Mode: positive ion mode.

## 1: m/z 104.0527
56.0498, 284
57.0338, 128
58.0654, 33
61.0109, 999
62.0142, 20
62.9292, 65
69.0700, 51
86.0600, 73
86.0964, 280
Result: Likely formula C4H9NS ([M+H]+, ion C4H10NS+). (p = 0.98). Retention 8.8 min.
Candidates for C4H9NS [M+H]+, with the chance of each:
  0.14 N-(methylsulfanylmethyl)ethenamine, C=CNCSC
  0.14 1-(methylsulfanylmethyl)aziridine, CSCN1CC1
  0.07 CSCCC=N (in silico)
  0.65 not listed

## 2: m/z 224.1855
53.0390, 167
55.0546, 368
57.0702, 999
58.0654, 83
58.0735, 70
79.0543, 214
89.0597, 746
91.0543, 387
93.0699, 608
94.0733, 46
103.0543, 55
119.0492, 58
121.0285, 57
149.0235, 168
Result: Triethylene glycol monobutyl ether, CCCCOCCOCCOCCO; C10H22O4, [M+NH4]+. No standard was run. Likely class: Organooxygen compounds. (p = 0.96). Retention 9.1 min.
Candidates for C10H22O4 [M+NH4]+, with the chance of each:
  0.96 Triethylene glycol monobutyl ether, CCCCOCCOCCOCCO
  0.04 not listed

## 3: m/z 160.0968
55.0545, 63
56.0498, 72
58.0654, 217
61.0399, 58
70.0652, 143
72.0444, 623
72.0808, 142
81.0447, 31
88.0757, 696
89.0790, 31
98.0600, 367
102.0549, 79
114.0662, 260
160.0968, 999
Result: Likely formula C7H13NO3 ([M+H]+, ion C7H14NO3+). (p = 0.73). Retention 9.3 min.

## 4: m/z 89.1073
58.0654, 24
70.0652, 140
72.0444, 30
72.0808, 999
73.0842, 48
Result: Likely formula C4H12N2 ([M+H]+, ion C4H13N2+). Likely class: Organonitrogen compounds. (p = 0.88). Retention 8.7 min.
Candidates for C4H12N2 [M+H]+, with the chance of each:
  0.45 Putrescine, NCCCCN
  0.55 not listed

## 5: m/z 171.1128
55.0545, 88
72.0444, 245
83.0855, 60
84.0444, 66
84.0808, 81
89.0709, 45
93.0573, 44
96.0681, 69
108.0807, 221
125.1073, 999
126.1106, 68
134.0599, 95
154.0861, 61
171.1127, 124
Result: Likely formula C8H14N2O2 ([M+H]+, ion C8H15N2O2+). Likely class: Carboxylic acids and derivatives. (p = 0.94). Retention 9.3 min.

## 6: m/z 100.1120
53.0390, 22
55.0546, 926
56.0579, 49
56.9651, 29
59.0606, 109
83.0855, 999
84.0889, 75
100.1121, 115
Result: Composition C6H14N+; not identified further. Likely class: Organonitrogen compounds. (p = 1.00). Retention 8.9 min.

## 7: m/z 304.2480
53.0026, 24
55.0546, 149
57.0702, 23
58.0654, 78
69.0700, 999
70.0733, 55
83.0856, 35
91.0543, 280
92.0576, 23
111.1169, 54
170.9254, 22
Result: Composition C16H34NO4+; not identified further. Likely class: Carboxylic acids and derivatives. (p = 1.00). Retention 8.7 min.

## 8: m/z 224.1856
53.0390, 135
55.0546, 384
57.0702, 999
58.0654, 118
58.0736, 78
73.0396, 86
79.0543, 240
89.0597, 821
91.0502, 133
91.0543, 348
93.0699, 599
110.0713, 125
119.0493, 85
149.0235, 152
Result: Triethylene glycol monobutyl ether, CCCCOCCOCCOCCO; C10H22O4, [M+NH4]+. No standard was run. Likely class: Organooxygen compounds. (p = 0.94). Retention 8.8 min.
Candidates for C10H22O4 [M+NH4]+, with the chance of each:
  0.94 Triethylene glycol monobutyl ether, CCCCOCCOCCOCCO
  0.06 not listed

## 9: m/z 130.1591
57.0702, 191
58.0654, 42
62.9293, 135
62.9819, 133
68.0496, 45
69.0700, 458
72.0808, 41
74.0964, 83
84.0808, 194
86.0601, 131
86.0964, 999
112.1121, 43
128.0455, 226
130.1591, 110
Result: Composition C8H20N+; not identified further. (p = 1.00). Retention 9.0 min.

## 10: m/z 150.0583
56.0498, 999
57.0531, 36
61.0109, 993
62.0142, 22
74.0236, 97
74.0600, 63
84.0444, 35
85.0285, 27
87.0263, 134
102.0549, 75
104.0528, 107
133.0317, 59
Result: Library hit: Methionine; C5H11NO2S; [M+H]+; CSCCC(N)C(=O)O. No standard was run, so an isomer is possible. Belongs to Organic acids and derivatives > Carboxylic acids and derivatives. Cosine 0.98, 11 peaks. Retention 8.9 min.

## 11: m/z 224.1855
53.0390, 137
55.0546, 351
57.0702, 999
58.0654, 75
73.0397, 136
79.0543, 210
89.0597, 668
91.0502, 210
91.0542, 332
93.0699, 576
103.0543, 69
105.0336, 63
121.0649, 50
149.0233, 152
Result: Triethylene glycol monobutyl ether, CCCCOCCOCCOCCO; C10H22O4, [M+NH4]+. No standard was run. Likely class: Organooxygen compounds. (p = 0.94). Retention 8.9 min.
Candidates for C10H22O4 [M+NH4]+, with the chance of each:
  0.94 Triethylene glycol monobutyl ether, CCCCOCCOCCOCCO
  0.06 not listed

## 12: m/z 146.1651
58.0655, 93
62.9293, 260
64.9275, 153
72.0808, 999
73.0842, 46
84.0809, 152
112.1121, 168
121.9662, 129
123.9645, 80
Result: Neutral formula C7H19N3 ([M+H]+); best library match spermidine, SMILES NCCCCNCCCN. (Organonitrogen compounds). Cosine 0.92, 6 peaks. Retention 8.7 min.

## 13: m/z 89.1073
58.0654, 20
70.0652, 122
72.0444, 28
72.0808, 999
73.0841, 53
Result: Likely formula C4H12N2 ([M+H]+, ion C4H13N2+). Likely class: Organonitrogen compounds. (p = 0.88). Retention 9.2 min.
Candidates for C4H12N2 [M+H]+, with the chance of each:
  0.45 Putrescine, NCCCCN
  0.55 not listed

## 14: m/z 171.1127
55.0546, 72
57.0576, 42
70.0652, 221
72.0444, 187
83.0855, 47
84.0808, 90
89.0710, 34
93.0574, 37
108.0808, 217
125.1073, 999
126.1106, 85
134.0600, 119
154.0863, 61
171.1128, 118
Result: Likely formula C8H14N2O2 ([M+H]+, ion C8H15N2O2+). Likely class: Carboxylic acids and derivatives. (p = 0.94). Retention 8.9 min.

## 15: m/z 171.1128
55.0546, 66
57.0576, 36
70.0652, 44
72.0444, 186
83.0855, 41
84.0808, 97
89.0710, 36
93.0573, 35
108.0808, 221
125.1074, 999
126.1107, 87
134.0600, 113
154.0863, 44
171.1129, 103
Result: Likely formula C8H14N2O2 ([M+H]+, ion C8H15N2O2+). Likely class: Carboxylic acids and derivatives. (p = 0.95). Retention 8.7 min.

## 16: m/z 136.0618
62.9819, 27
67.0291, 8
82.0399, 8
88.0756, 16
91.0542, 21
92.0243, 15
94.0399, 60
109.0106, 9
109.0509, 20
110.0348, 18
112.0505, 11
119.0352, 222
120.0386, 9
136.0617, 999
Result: Composition C5H6N5+; not identified further. Likely class: Imidazopyrimidines. (p = 1.00). Retention 9.2 min.

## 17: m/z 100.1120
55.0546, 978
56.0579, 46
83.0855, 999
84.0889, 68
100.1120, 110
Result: Composition C6H14N+; not identified further. Likely class: Organonitrogen compounds. (p = 1.00). Retention 9.3 min.

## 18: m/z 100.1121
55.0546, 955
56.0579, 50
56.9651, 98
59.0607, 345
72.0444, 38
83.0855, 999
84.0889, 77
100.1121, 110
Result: Composition C6H14N+; not identified further. Likely class: Organonitrogen compounds. (p = 1.00). Retention 8.7 min.

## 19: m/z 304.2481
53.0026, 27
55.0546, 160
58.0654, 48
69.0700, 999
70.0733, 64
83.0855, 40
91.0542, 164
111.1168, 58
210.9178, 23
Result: Composition C16H34NO4+; not identified further. Likely class: Carboxylic acids and derivatives. (p = 1.00). Retention 8.9 min.

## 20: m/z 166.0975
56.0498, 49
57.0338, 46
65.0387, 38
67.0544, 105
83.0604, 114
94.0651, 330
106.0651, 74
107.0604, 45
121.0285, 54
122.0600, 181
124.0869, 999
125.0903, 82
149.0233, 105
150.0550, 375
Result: Likely formula C8H11N3O ([M+H]+, ion C8H12N3O+). (p = 0.98). Retention 9.2 min.

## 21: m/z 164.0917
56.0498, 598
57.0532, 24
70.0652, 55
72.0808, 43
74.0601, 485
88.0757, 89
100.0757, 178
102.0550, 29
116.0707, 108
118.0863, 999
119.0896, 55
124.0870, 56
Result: C6H13NO4, seen as [M+H]+. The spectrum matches Bicine, O=C(O)CN(CCO)CCO (MSI level 2). (Organic acids and derivatives / Carboxylic acids and derivatives). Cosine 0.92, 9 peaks. Retention 8.8 min.

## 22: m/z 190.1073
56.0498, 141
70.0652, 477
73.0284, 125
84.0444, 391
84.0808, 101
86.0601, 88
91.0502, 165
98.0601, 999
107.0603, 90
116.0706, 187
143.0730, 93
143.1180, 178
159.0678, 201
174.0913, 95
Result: Composition C8H16NO4+; not identified further. Likely class: Carboxylic acids and derivatives. (p = 1.00). Retention 9.1 min.

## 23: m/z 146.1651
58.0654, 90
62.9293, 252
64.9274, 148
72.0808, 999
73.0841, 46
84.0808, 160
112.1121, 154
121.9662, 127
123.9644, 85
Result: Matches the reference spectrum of spermidine. Formula C7H19N3, ion [M+H]+, structure NCCCCNCCCN. (Organonitrogen compounds). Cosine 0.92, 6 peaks. Retention 9.2 min.

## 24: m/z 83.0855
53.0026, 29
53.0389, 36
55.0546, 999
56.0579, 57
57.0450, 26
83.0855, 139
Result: Composition C6H11+; not identified further. Possibly formed in the source. (p = 1.00). Retention 9.4 min.

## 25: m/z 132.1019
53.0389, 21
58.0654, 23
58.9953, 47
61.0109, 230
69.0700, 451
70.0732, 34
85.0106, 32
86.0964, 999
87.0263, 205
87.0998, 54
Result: Likely formula C6H13NO2 ([M+H]+, ion C6H14NO2+). (p = 0.92). Retention 8.9 min.
Candidates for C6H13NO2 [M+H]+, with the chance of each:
  0.13 Isoleucine, CCC(C)C(N)C(=O)O
  0.05 Norleucine, CCCCC(N)C(=O)O
  0.04 Leucine, CC(C)CC(N)C(=O)O
  0.78 not listed

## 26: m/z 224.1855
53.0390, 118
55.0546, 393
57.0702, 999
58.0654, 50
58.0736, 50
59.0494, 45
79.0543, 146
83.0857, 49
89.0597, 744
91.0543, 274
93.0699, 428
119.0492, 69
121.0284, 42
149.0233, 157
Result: Triethylene glycol monobutyl ether, CCCCOCCOCCOCCO; C10H22O4, [M+NH4]+. No standard was run. Likely class: Organooxygen compounds. (p = 0.97). Retention 9.3 min.
Candidates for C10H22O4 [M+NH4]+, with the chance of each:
  0.97 Triethylene glycol monobutyl ether, CCCCOCCOCCOCCO
  0.03 not listed

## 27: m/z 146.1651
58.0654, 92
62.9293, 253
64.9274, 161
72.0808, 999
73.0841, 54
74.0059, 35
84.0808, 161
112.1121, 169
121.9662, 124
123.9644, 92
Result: C7H19N3, seen as [M+H]+. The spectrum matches spermidine, NCCCCNCCCN (MSI level 2). Class: Organonitrogen compounds. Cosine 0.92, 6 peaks. Retention 9.0 min.

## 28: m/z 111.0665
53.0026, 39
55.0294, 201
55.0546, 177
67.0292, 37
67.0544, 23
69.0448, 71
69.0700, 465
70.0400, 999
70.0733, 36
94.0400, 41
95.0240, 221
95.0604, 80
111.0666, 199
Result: Composition C4H7N4+; not identified further. (p = 1.00). Retention 9.1 min.

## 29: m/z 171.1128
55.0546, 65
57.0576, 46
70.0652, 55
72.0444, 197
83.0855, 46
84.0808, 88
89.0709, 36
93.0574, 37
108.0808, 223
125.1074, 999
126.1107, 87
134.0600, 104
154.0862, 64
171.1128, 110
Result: Likely formula C8H14N2O2 ([M+H]+, ion C8H15N2O2+). Likely class: Carboxylic acids and derivatives. (p = 0.95). Retention 9.1 min.

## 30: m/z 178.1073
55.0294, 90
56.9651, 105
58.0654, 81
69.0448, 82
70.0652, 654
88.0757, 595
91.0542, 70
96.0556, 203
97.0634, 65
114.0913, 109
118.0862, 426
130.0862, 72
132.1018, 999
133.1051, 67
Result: Likely formula C7H15NO4 ([M+H]+, ion C7H16NO4+). Likely class: Carboxylic acids and derivatives. (p = 0.99). Retention 8.8 min.

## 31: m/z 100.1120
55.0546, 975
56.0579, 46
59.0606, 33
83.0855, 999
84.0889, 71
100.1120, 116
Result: Composition C6H14N+; not identified further. Likely class: Organonitrogen compounds. (p = 1.00). Retention 9.1 min.

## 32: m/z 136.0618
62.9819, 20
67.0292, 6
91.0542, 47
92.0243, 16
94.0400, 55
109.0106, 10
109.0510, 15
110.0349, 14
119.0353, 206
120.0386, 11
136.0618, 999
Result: Composition C5H6N5+; not identified further. Likely class: Imidazopyrimidines. (p = 1.00). Retention 9.3 min.

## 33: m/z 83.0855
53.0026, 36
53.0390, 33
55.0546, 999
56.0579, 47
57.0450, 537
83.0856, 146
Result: Composition C6H11+; not identified further. Possibly formed in the source. (p = 0.99). Retention 9.0 min.

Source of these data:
Source: Escherichia coli
Mass spectrometer: Exactive (Thermo Scientific)
Study design: Untargeted LC-MS metabolomics of Escherichia coli treated with eight antibacterial compounds, with blinded analysis to infer modes of action. An untreated control was followed over 4 h to show metabolome drift over time.
Project: MetaboLights MTBLS464 - GNPS Untargeted Metabolomics To Ascertain Antibiotic Modes of Action
